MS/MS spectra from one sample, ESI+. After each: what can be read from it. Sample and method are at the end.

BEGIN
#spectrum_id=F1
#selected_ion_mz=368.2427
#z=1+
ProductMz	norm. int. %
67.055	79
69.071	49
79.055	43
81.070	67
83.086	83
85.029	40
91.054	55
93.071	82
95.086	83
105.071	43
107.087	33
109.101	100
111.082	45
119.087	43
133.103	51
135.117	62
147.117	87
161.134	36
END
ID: The ion is C20H34NO5+. RT 175 s.
Peak assignments: 67.055: C5H7+; 69.071: C5H9+; 79.055: C6H7+; 81.070: C6H9+; 83.086: C6H11+; 85.029: C4H5O2+; 91.054: C7H7+; 93.071: C7H9+; 95.086: C7H11+; 105.071: C8H9+; 107.087: C8H11+; 109.101: C8H13+; 111.082: C7H11O+; 135.117: C10H15+; 147.117: C11H15+

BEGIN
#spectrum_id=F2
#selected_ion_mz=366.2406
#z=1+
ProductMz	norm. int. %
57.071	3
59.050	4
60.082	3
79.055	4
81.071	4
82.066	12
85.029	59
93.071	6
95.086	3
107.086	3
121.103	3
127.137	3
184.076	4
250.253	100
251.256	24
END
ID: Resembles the [M+H]+ spectrum of SPBP 18:1;O2 (m/z 380.2560); the precursor differs by -CH2. That gives C17H36NO5P ([M+H]+). The link is tentative. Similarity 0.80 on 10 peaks. RT 180 s.
Peak assignments: 57.071: C4H9+; 79.055: C6H7+; 81.071: C6H9+; 82.066: C5H8N+; 93.071: C7H9+; 95.086: C7H11+; 107.086: C8H11+

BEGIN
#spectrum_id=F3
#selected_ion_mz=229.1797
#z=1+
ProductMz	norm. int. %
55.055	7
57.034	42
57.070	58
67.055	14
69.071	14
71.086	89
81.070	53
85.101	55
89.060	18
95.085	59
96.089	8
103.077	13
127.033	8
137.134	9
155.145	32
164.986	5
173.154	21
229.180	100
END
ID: The ion is C13H25O3+. Class: Glycerolipids. RT 184 s.
Peak assignments: 55.055: C4H7+ loss of C9H18O3; 57.034: C3H5O+ loss of C10H20O2; 57.070: C4H9+ loss of C9H16O3; 67.055: C5H7+ loss of C8H18O3; 69.071: C5H9+ loss of C8H16O3; 71.086: C5H11+ loss of C8H14O3; 81.070: C6H9+ loss of C7H16O3; 85.101: C6H13+ loss of C7H12O3; 95.085: C7H11+ loss of C6H14O3; 103.077: C5H11O2+ loss of C8H14O; 173.154: C10H21O2+ loss of C3H4O; 229.180: precursor

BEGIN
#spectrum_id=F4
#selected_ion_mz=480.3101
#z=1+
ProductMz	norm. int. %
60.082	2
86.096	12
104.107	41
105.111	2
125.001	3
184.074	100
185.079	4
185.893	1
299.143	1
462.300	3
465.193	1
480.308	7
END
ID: Level 3: LPC 15:1 | C23H46NO7P | [M+H]+. RT 187 s.
Peak assignments: 86.096: C5H12N+; 104.107: C5H14NO+; 184.074: C5H15NO4P+; 480.308: precursor

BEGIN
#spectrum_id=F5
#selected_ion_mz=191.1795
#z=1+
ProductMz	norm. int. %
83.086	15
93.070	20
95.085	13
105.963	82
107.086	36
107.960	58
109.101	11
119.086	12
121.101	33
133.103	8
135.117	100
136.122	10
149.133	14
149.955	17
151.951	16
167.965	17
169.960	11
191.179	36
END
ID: The ion is C14H23+. RT 189 s.
Peak assignments: 83.086: C6H11+ loss of C8H12; 93.070: C7H9+ loss of C7H14; 95.085: C7H11+ loss of C7H12; 107.086: C8H11+ loss of C6H12; 109.101: C8H13+ loss of C6H10; 119.086: C9H11+ loss of C5H12; 121.101: C9H13+ loss of C5H10; 135.117: C10H15+ loss of C4H8; 149.133: C11H17+ loss of C3H6; 191.179: precursor

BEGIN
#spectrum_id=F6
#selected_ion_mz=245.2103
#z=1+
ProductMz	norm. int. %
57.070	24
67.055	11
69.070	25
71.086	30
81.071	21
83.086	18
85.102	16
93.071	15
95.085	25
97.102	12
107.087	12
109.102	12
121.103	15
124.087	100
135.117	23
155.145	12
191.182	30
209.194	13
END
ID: C14H29O3+; most likely C14H28O3 as [M+H]+. No structure assigned. Class: Fatty Acyls. RT 189 s.
Peak assignments: 57.070: C4H9+ loss of C10H20O3; 67.055: C5H7+ loss of C9H22O3; 69.070: C5H9+ loss of C9H20O3; 71.086: C5H11+ loss of C9H18O3; 81.071: C6H9+ loss of C8H20O3; 83.086: C6H11+ loss of C8H18O3; 85.102: C6H13+ loss of C8H16O3; 93.071: C7H9+ loss of C7H20O3; 95.085: C7H11+ loss of C7H18O3; 97.102: C7H13+ loss of C7H16O3; 107.087: C8H11+ loss of C6H18O3; 109.102: C8H13+ loss of C6H16O3

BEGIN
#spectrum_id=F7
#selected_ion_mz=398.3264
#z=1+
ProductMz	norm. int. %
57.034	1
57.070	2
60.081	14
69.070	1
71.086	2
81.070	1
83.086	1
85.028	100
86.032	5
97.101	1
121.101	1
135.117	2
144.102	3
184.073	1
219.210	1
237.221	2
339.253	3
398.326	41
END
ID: [M+H]+ of CAR 16:1, C23H43NO4 (rule-based lipid annotation). Double-bond position and branching are not determined. RT 210 s.
Peak assignments: 60.081: C3H10N+; 85.028: C4H5O2+; 398.326: precursor

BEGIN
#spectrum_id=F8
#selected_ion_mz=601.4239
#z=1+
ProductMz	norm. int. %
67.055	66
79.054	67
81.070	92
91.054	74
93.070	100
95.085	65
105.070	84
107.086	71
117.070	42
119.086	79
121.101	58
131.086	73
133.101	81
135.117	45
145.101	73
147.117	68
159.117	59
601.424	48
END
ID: The ion is C40H57O4+. Class: Prenol lipids. RT 223 s.
Peak assignments: 67.055: C5H7+; 79.054: C6H7+; 81.070: C6H9+; 91.054: C7H7+; 93.070: C7H9+; 95.085: C7H11+; 105.070: C8H9+; 107.086: C8H11+; 117.070: C9H9+; 119.086: C9H11+; 121.101: C9H13+; 131.086: C10H11+; 133.101: C10H13+; 135.117: C10H15+; 145.101: C11H13+; 147.117: C11H15+; 159.117: C12H15+; 601.424: precursor

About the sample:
Species: Mus musculus
Mass spectrometer: Q-Exactive
Preparation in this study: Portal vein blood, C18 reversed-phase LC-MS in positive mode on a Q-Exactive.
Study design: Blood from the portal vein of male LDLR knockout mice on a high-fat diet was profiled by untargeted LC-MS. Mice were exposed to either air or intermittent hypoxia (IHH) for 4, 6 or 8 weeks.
This injection: medium: high-fat diet; treatment: intermittent hypoxia (IHH); time: 4 weeks; method: C18 reversed-phase, positive mode, Q-Exactive; material: portal vein blood; genotype: LDLR knockout; latitude and longitude as deposited: 32.84 N, 117.26 W
Title: Mouse Blood Metabolites
Accession: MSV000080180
